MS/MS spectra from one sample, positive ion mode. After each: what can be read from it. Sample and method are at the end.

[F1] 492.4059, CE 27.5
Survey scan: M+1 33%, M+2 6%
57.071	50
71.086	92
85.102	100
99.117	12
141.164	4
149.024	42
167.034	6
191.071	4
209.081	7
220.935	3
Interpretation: Likely formula C30H50O4 ([M+NH4]+, ion C30H54NO4+). Class: Benzene and substituted derivatives. Retention time: 7.2 min.
Assigned peaks: 57.071 C4H9+; 71.086 C5H11+; 85.102 C6H13+; 99.117 C7H15+; 141.164 C10H21+; 149.024 C8H5O3+; 167.034 C8H7O4+; 191.071 C11H11O3+; 209.081 C11H13O4+
Possible structures for C30H50O4 [M+NH4]+ (probability): Diundecyl phthalate, CCCCCCCCCCCOC(=O)c1ccccc1C(=O)OCCCCCCCCCCC: 15%; bis(9-methyldecyl) benzene-1,2-dicarboxylate, CC(C)CCCCCCCCOC(=O)c1ccccc1C(=O)OCCCCCCCCC(C)C: 11%; 1-O-decyl 2-O-dodecyl benzene-1,2-dicarboxylate, CCCCCCCCCCCCOC(=O)c1ccccc1C(=O)OCCCCCCCCCC: 4%; something else: 70%

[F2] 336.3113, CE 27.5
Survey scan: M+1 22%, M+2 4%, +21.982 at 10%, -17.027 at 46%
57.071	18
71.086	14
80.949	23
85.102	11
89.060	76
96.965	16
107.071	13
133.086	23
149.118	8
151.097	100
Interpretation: Triethylene Glycol Monododecyl Ether, CCCCCCCCCCCCOCCOCCOCCO or a close isomer (C18H38O4, [M+NH4]+). Class: Organooxygen compounds. Retention time: 2.5 min.
Assigned peaks: 57.071 C4H9+; 71.086 C5H11+; 85.102 C6H13+; 107.071 C4H11O3+; 151.097 C6H15O4+ (C12H27N lost)
Possible structures for C18H38O4 [M+NH4]+ (probability): Triethylene Glycol Monododecyl Ether, CCCCCCCCCCCCOCCOCCOCCO: 43%; something else: 57%

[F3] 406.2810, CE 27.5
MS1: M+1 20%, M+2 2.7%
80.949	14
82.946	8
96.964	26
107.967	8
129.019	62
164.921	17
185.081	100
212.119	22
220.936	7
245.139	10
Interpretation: Likely formula C20H36O7 ([M+NH4]+, ion C20H40NO7+). Class: Carboxylic acids and derivatives. Retention time: 6.7 min.
Assigned peaks: 129.019 C5H5O4+; 185.081 C9H13O4+; 245.139 C12H21O5+ (C8H19NO2 lost)
Possible structures for C20H36O7 [M+NH4]+ (probability): CCCCCCOC(=O)C(O)(CC(=O)OCCCC)CC(=O)OCCCC: 20%; CCCCCCOC(=O)CC(O)(CC(=O)OCCCC)C(=O)OCCCC (in silico): 12%; something else: 68%

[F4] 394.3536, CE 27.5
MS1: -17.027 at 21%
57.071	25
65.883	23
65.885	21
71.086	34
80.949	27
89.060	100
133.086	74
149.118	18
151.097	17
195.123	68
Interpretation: Likely formula C21H44O5 ([M+NH4]+, ion C21H48NO5+). Class: Organooxygen compounds. Retention time: 2.7 min.
Assigned peaks: 57.071 C4H9+; 71.086 C5H11+; 151.097 C6H15O4+; 195.123 C8H19O5+ (C13H29N lost)
Possible structures for C21H44O5 [M+NH4]+ (probability): 2-[2-[2-(2-tridecoxyethoxy)ethoxy]ethoxy]ethanol, CCCCCCCCCCCCCOCCOCCOCCOCCO: 30%; 2-[2-[2-[2-(11-methyldodecoxy)ethoxy]ethoxy]ethoxy]ethanol, CC(C)CCCCCCCCCCOCCOCCOCCOCCO: 5%; something else: 65%

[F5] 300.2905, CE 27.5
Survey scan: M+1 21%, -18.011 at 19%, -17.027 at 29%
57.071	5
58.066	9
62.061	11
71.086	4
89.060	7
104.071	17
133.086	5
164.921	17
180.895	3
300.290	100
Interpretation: [M+H]+ of NAE 16:0, C18H37NO2 (rule-based lipid annotation). Retention time: 4.1 min.
Assigned peaks: 57.071 C4H9+; 58.066 C3H8N+; 62.061 C2H8NO+; 71.086 C5H11+; 104.071 C4H10NO2+ (C14H28 lost); 300.290 C18H38NO2+ precursor

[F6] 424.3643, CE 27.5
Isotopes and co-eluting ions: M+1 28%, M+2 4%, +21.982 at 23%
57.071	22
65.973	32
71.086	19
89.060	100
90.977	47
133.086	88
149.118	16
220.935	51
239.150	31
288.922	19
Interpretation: Laureth-5, CCCCCCCCCCCCOCCOCCOCCOCCOCCO or a close isomer (C22H46O6, [M+NH4]+). Class: Organooxygen compounds. Retention time: 3.0 min.
Assigned peaks: 57.071 C4H9+; 71.086 C5H11+; 239.150 C10H23O6+ (C12H27N lost)
Possible structures for C22H46O6 [M+NH4]+ (probability): Laureth-5, CCCCCCCCCCCCOCCOCCOCCOCCOCCO: 30%; CCCCCCCCCCC(C)OCCOCCOCCOCCOCCO: 11%; something else: 59%

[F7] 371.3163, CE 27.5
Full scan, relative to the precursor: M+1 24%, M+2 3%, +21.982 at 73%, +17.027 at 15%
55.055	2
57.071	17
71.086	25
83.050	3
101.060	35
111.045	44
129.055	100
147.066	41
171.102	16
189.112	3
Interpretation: Neutral formula C22H42O4 ([M+H]+); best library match Di(2-ethylhexyl) adipate, SMILES CCCCC(CC)COC(=O)CCCCC(=O)OCC(CC)CCCC. Belongs to Lipids and lipid-like molecules > Fatty Acyls. Retention time: 5.7 min.
Assigned peaks: 55.055 C4H7+; 57.071 C4H9+ from *CCCC; 71.086 C5H11+; 83.050 C5H7O+; 101.060 C5H9O2+; 111.045 C6H7O2+; 129.055 C6H9O3+; 147.066 C6H11O4+

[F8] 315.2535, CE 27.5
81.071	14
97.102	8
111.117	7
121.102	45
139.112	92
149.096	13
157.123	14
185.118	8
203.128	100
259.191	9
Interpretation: [M+H]+ of Dibutyl sebacate (C18H34O4); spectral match. CCCCOC(=O)CCCCCCCCC(=O)OCCCC. Class: Lipids and lipid-like molecules / Fatty Acyls. Retention time: 3.5 min.
Assigned peaks: 81.071 C6H9+; 97.102 C7H13+; 111.117 C8H15+; 139.112 C9H15O+ (C9H20O3 lost); 149.096 C10H13O+ (C8H22O3 lost); 157.123 C9H17O2+ from *CCCCC(=O)OCCCC; 185.118 C10H17O3+ (C8H18O lost); 203.128 C10H19O4+ (C8H16 lost); 259.191 C14H27O4+ from *OC(=O)CCCCCCCCC(=O)OCCCC

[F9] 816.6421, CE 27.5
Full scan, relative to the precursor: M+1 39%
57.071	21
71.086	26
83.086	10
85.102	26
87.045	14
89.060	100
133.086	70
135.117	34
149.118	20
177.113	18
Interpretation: Likely formula C42H86O13 ([M+NH4]+, ion C42H90NO13+). Class: Organooxygen compounds. Retention time: 5.5 min.
Assigned peaks: 57.071 C4H9+; 71.086 C5H11+; 83.086 C6H11+; 85.102 C6H13+; 87.045 C4H7O2+; 89.060 C4H9O2+; 133.086 C6H13O3+; 177.113 C8H17O4+
Possible structures for C42H86O13 [M+NH4]+ (probability): CCCCCCCCCCCCCCCCCCOCCOCCOCCOCCOCCOCCOCCOCCOCCOCCOCCOCCO: 49%; something else: 51%

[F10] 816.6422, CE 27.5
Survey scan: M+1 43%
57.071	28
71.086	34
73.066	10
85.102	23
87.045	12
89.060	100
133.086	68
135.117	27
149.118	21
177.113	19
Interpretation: Likely formula C42H86O13 ([M+NH4]+, ion C42H90NO13+). Class: Organooxygen compounds. Retention time: 5.9 min.
Assigned peaks: 57.071 C4H9+; 71.086 C5H11+; 73.066 C4H9O+; 85.102 C6H13+; 87.045 C4H7O2+; 89.060 C4H9O2+; 133.086 C6H13O3+; 177.113 C8H17O4+
Possible structures for C42H86O13 [M+NH4]+ (probability): CCCCCCCCCCCCCCCCCCOCCOCCOCCOCCOCCOCCOCCOCCOCCOCCOCCOCCO: 49%; something else: 51%

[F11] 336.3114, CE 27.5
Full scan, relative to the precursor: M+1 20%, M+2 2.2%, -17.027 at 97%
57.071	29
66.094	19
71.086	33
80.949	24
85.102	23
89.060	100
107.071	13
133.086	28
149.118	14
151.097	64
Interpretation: Triethylene Glycol Monododecyl Ether, CCCCCCCCCCCCOCCOCCOCCO or a close isomer (C18H38O4, [M+NH4]+). Class: Organooxygen compounds. Retention time: 3.2 min.
Assigned peaks: 57.071 C4H9+; 71.086 C5H11+; 85.102 C6H13+; 107.071 C4H11O3+; 151.097 C6H15O4+ (C12H27N lost)
Possible structures for C18H38O4 [M+NH4]+ (probability): Triethylene Glycol Monododecyl Ether, CCCCCCCCCCCCOCCOCCOCCO: 35%; something else: 65%

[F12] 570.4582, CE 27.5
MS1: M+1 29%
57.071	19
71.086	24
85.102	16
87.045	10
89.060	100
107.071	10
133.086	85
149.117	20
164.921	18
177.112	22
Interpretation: Likely formula C29H60O9 ([M+NH4]+, ion C29H64NO9+). Class: Organooxygen compounds. Retention time: 3.5 min.
Assigned peaks: 57.071 C4H9+; 71.086 C5H11+; 85.102 C6H13+; 87.045 C4H7O2+; 89.060 C4H9O2+; 107.071 C4H11O3+; 133.086 C6H13O3+; 177.112 C8H17O4+
Possible structures for C29H60O9 [M+NH4]+ (probability): CCCCCCCCCCCCCOCCOCCOCCOCCOCCOCCOCCOCCO: 13%; CCCCCCCCCCCC(C)OCCOCCOCCOCCOCCOCCOCCOCCO: 10%; CCCCCCCCCCOCCOCCOCCOCCOCCOCCOCCOCCOC(C)C: 5%; CC(C)CCCCCCCCCCOCCOCCOCCOCCOCCOCCOCCOCCO: 3%; something else: 69%

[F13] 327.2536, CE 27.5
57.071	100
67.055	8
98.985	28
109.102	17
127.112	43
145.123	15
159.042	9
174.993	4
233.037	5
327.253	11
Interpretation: Ion formula C19H35O4+; adduct and structure open. May be an in-source fragment. Retention time: 6.9 min.
Assigned peaks: 57.071 C4H9+; 67.055 C5H7+; 109.102 C8H13+; 127.112 C8H15O+; 145.123 C8H17O2+ (C11H18O2 lost); 327.253 C19H35O4+ precursor

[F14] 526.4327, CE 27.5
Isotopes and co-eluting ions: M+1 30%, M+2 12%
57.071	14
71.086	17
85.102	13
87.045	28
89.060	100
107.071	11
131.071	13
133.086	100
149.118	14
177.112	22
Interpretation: Likely formula C27H56O8 ([M+NH4]+, ion C27H60NO8+). Class: Organooxygen compounds. Retention time: 3.1 min.
Assigned peaks: 57.071 C4H9+; 71.086 C5H11+; 85.102 C6H13+; 87.045 C4H7O2+; 107.071 C4H11O3+; 131.071 C6H11O3+
Possible structures for C27H56O8 [M+NH4]+ (probability): CCCCCCCCCCCCCOCCOCCOCCOCCOCCOCCOCCO: 30%; CC(C)CCCCCCCCCCOCCOCCOCCOCCOCCOCCOCCO: 7%; something else: 63%

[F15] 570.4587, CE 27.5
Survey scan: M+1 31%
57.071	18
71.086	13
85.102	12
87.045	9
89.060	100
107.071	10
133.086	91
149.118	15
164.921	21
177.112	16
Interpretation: Likely formula C29H60O9 ([M+NH4]+, ion C29H64NO9+). Class: Organooxygen compounds. Retention time: 4.3 min.
Assigned peaks: 57.071 C4H9+; 71.086 C5H11+; 85.102 C6H13+; 87.045 C4H7O2+; 89.060 C4H9O2+; 107.071 C4H11O3+; 133.086 C6H13O3+; 177.112 C8H17O4+
Possible structures for C29H60O9 [M+NH4]+ (probability): CCCCCCCCCCCCCOCCOCCOCCOCCOCCOCCOCCOCCO: 12%; CCCCCCCCCCCC(C)OCCOCCOCCOCCOCCOCCOCCOCCO: 10%; CCCCCCCCCCOCCOCCOCCOCCOCCOCCOCCOCCOC(C)C: 5%; CC(C)CCCCCCCCCCOCCOCCOCCOCCOCCOCCOCCOCCO: 3%; something else: 70%

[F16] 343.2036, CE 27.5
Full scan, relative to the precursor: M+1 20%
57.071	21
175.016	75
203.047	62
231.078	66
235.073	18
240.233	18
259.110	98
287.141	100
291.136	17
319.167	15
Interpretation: Likely formula C18H31O4P ([M+H]+, ion C18H32O4P+). Retention time: 2.5 min.
Assigned peaks: 57.071 C4H9+; 175.016 C6H8O4P+ (C12H24 lost); 203.047 C8H12O4P+ (C10H20 lost); 231.078 C10H16O4P+ (C8H16 lost); 259.110 C12H20O4P+ (C6H12 lost); 287.141 C14H24O4P+ (C4H8 lost)
Possible structures for C18H31O4P [M+H]+ (probability): (2,4-ditert-butylphenyl) diethyl phosphate, CCOP(=O)(OCC)Oc1ccc(C(C)(C)C)cc1C(C)(C)C: 33%; 2,6-ditert-butyl-4-diethoxyphosphorylphenol, CCOP(=O)(OCC)c1cc(C(C)(C)C)c(O)c(C(C)(C)C)c1: 13%; something else: 54%

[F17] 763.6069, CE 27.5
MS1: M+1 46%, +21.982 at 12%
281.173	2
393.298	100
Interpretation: Ion formula C44H84NaO8+; adduct and structure open. Class: Fatty Acyls. Retention time: 5.7 min.
Assigned peaks: 393.298 C22H42NaO4+

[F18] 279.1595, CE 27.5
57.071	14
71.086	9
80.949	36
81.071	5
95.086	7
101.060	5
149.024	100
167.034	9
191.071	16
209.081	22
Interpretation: Likely formula C16H22O4 ([M+H]+, ion C16H23O4+). Class: Benzene and substituted derivatives. Retention time: 4.7 min.
Assigned peaks: 57.071 C4H9+; 71.086 C5H11+; 81.071 C6H9+ (C10H14O4 lost); 95.086 C7H11+ (C9H12O4 lost); 101.060 C5H9O2+ (C11H14O2 lost); 149.024 C8H5O3+ (C8H18O lost); 167.034 C8H7O4+ (C8H16 lost); 191.071 C11H11O3+ (C5H12O lost); 209.081 C11H13O4+ (C5H10 lost)
Possible structures for C16H22O4 [M+H]+ (probability): 2-O-pentan-2-yl 1-O-propyl benzene-1,2-dicarboxylate, CCCOC(=O)c1ccccc1C(=O)OC(C)CCC: 6%; Dibutyl phthalate, CCCCOC(=O)c1ccccc1C(=O)OCCCC: 4%; Diisobutyl phthalate, CC(C)COC(=O)c1ccccc1C(=O)OCC(C)C: 3%; something else: 87%

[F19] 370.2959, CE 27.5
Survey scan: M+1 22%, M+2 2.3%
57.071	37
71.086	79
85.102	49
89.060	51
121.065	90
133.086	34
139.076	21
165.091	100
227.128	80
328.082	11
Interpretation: Likely formula C21H36O4 ([M+NH4]+, ion C21H40NO4+). Retention time: 2.5 min.
Assigned peaks: 57.071 C4H9+; 71.086 C5H11+; 85.102 C6H13+; 121.065 C8H9O+; 139.076 C8H11O2+; 165.091 C10H13O2+; 227.128 C12H19O4+ (C9H21N lost)
Possible structures for C21H36O4 [M+NH4]+ (probability): CCCCCCC(C)(C)c1ccc(OCCOCCOCCO)cc1: 30%; something else: 70%

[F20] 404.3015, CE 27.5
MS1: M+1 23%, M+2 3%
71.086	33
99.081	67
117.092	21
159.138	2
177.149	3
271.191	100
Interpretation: Ion formula C21H42NO6+; adduct and structure open. Retention time: 3.8 min.
Assigned peaks: 71.086 C5H11+; 99.081 C6H11O+; 117.092 C6H13O2+; 271.191 C15H27O4+ (C6H15NO2 lost)

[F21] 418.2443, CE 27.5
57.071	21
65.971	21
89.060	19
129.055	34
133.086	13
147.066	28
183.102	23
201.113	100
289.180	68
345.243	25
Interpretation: Ion formula C20H36NO8+; adduct and structure open. Retention time: 3.9 min.
Assigned peaks: 57.071 C4H9+; 89.060 C4H9O2+; 129.055 C6H9O3+; 133.086 C6H13O3+; 147.066 C6H11O4+; 183.102 C10H15O3+; 201.113 C10H17O4+; 289.180 C18H25O3+ (C2H11NO5 lost)

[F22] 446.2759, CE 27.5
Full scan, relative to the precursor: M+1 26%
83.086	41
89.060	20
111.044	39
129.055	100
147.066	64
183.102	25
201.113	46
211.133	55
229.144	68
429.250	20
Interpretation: Likely formula C22H36O8 ([M+NH4]+, ion C22H40NO8+). Retention time: 3.6 min.
Assigned peaks: 83.086 C6H11+; 89.060 C4H9O2+; 111.044 C6H7O2+; 129.055 C6H9O3+; 147.066 C6H11O4+; 183.102 C10H15O3+; 201.113 C10H17O4+; 211.133 C12H19O3+; 229.144 C12H21O4+; 429.250 C22H37O8+ (NH3 lost)
Possible structures for C22H36O8 [M+NH4]+ (probability): O=C1CCCCC(=O)OCCCCOC(=O)CCCCC(=O)OCCCCCCO1 (in silico): 9%; CC1(C)COC(=O)CCCCC(=O)OCC(C)(C)COC(=O)CCCCC(=O)OC1: 4%; O=C1CCCCCCC(=O)OCCCCOC(=O)CCCCC(=O)OCCCCO1 (in silico): 3%; something else: 84%

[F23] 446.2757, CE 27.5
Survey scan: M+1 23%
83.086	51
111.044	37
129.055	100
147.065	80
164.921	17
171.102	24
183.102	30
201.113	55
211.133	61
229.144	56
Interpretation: Likely formula C22H36O8 ([M+NH4]+, ion C22H40NO8+). Retention time: 5.2 min.
Assigned peaks: 83.086 C6H11+; 111.044 C6H7O2+; 129.055 C6H9O3+; 147.065 C6H11O4+; 171.102 C9H15O3+; 183.102 C10H15O3+; 201.113 C10H17O4+; 211.133 C12H19O3+; 229.144 C12H21O4+
Possible structures for C22H36O8 [M+NH4]+ (probability): O=C1CCCCC(=O)OCCCCOC(=O)CCCCC(=O)OCCCCCCO1 (in silico): 9%; CC1(C)COC(=O)CCCCC(=O)OCC(C)(C)COC(=O)CCCCC(=O)OC1: 4%; O=C1CCCCCCC(=O)OCCCCOC(=O)CCCCC(=O)OCCCCO1 (in silico): 3%; something else: 84%

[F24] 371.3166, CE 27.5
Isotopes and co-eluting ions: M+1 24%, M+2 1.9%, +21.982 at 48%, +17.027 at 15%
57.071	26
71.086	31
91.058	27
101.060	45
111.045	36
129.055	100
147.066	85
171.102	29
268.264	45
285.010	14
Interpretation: Level 3: C22H42O4 | [M+H]+ | Di(2-ethylhexyl) adipate or isomer | C(CCCC(=O)OCC(CC)CCCC)C(=O)OCC(CC)CCCC. Compound class: Lipids and lipid-like molecules / Fatty Acyls. Retention time: 6.7 min.
Assigned peaks: 57.071 C4H9+; 71.086 C5H11+; 101.060 C5H9O2+; 111.045 C6H7O2+; 129.055 C6H9O3+; 147.066 C6H11O4+

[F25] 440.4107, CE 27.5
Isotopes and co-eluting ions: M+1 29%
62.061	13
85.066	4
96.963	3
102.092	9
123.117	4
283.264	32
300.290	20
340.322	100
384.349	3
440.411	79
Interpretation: Likely formula C27H53NO3 ([M+H]+, ion C27H54NO3+). Class: Fatty Acyls. Retention time: 3.8 min.
Assigned peaks: 62.061 C2H8NO+; 85.066 C5H9O+; 102.092 C5H12NO+; 283.264 C18H35O2+ (C9H19NO lost); 300.290 C18H38NO2+ (C9H16O lost); 340.322 C21H42NO2+ (C6H12O lost); 440.411 C27H54NO3+ precursor
Possible structures for C27H53NO3 [M+H]+ (probability): CCCCCCCCCCCCCCCC(=O)OCCN1C(C)(C)CC(O)CC1(C)C (in silico): 20%; something else: 80%

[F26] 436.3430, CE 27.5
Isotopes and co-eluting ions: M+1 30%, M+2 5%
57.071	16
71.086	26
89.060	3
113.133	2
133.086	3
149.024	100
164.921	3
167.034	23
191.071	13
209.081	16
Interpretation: Likely formula C26H42O4 ([M+NH4]+, ion C26H46NO4+). Class: Benzene and substituted derivatives. Retention time: 5.1 min.
Assigned peaks: 57.071 C4H9+; 71.086 C5H11+; 149.024 C8H5O3+; 167.034 C8H7O4+; 191.071 C11H11O3+; 209.081 C11H13O4+
Possible structures for C26H42O4 [M+NH4]+ (probability): Dinonyl phthalate, CCCCCCCCCOC(=O)c1ccccc1C(=O)OCCCCCCCCC: 11%; Octyl decyl phthalate, CCCCCCCCCCOC(=O)c1ccccc1C(=O)OCCCCCCCC: 5%; 1-O-heptyl 2-O-undecyl benzene-1,2-dicarboxylate, CCCCCCCCCCCOC(=O)c1ccccc1C(=O)OCCCCCCC: 4%; bis(2-ethylheptyl) benzene-1,2-dicarboxylate, CCCCCC(CC)COC(=O)c1ccccc1C(=O)OCC(CC)CCCCC: 3%; something else: 77%

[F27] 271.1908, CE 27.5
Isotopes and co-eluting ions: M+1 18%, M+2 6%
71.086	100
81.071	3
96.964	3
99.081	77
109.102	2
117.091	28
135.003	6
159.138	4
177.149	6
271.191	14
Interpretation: Ion formula C15H27O4+; adduct and structure open. Retention time: 3.9 min.
Assigned peaks: 71.086 C5H11+; 99.081 C6H11O+ (C9H16O3 lost); 117.091 C6H13O2+ (C9H14O2 lost); 159.138 C9H19O2+ (C6H8O2 lost); 177.149 C9H21O3+ (C6H6O lost); 271.191 C15H27O4+ precursor
Possible structures (probability): 2,3-dihexanoyl-glycerol, CCCCCC(=O)OCC(CO)OC(=O)CCCCC as [M+H-H2O]+: 12%; 3-hexanoyloxyprop-2-enyl hexanoate, CCCCCC(=O)OC=CCOC(=O)CCCCC as [M+H]+: 9%; something else: 79%

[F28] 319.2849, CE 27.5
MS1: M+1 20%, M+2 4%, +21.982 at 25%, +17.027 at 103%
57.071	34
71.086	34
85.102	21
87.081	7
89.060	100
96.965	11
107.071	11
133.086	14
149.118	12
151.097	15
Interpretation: Formula C18H38O4, ion [M+H]+. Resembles Triethylene Glycol Monododecyl Ether (CCCCCCCCCCCCOCCOCCOCCO) but not peak for peak; possibly an isomer. Chain, branch and double-bond positions are not determined. Retention time: 3.2 min.
Assigned peaks: 57.071 C4H9+; 71.086 C5H11+; 85.102 C6H13+; 107.071 C4H11O3+; 151.097 C6H15O4+ (C12H24 lost)

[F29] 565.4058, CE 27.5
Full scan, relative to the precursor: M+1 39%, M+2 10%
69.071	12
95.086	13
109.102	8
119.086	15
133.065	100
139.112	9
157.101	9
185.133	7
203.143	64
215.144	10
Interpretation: Putatively Canthaxanthin (Euglenanone) (C40H52O2, [M+H]+): CC(C=CC=C(C)C=CC1=C(C)C(=O)CCC1(C)C)=CC=CC=C(C)C=CC=C(C)C=CC1=C(C)C(=O)CCC1(C)C. Class: Lipids and lipid-like molecules > Prenol lipids. Retention time: 6.3 min.
Assigned peaks: 69.071 C5H9+; 95.086 C7H11+; 109.102 C8H13+; 119.086 C9H11+; 133.065 C9H9O+; 139.112 C9H15O+ from *C1=C(C)C(=O)CCC1(C)C; 157.101 C12H13+; 185.133 C14H17+; 203.143 C14H19O+ from *C=C(C)C=CC1=C(C)C(=O)CCC1(C)C; 215.144 C15H19O+

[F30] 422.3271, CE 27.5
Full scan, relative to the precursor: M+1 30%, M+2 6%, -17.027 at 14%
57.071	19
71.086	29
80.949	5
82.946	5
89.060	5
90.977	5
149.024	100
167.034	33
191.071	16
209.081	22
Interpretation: Likely formula C25H40O4 ([M+NH4]+, ion C25H44NO4+). Class: Benzene and substituted derivatives. Retention time: 5.5 min.
Assigned peaks: 57.071 C4H9+; 71.086 C5H11+; 149.024 C8H5O3+; 167.034 C8H7O4+; 191.071 C11H11O3+; 209.081 C11H13O4+
Possible structures for C25H40O4 [M+NH4]+ (probability): 1-O-propyl 4-O-tetradecyl benzene-1,4-dicarboxylate, CCCCCCCCCCCCCCOC(=O)c1ccc(C(=O)OCCC)cc1: 19%; something else: 81%

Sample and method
Organism: Homo sapiens
Instrument: Thermo Q Exactive Orbitrap
Preparation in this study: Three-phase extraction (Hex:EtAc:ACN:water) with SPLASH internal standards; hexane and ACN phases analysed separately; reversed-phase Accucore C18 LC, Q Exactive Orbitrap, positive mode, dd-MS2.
Sample: extract: hexane phase (neutral lipids); material: adipose tissue; clinical group: healthy; chromatography: Reversed phase; Thermo Accucore C18 (150 x 2.1mm,2.6um); extraction phase: HEX
Data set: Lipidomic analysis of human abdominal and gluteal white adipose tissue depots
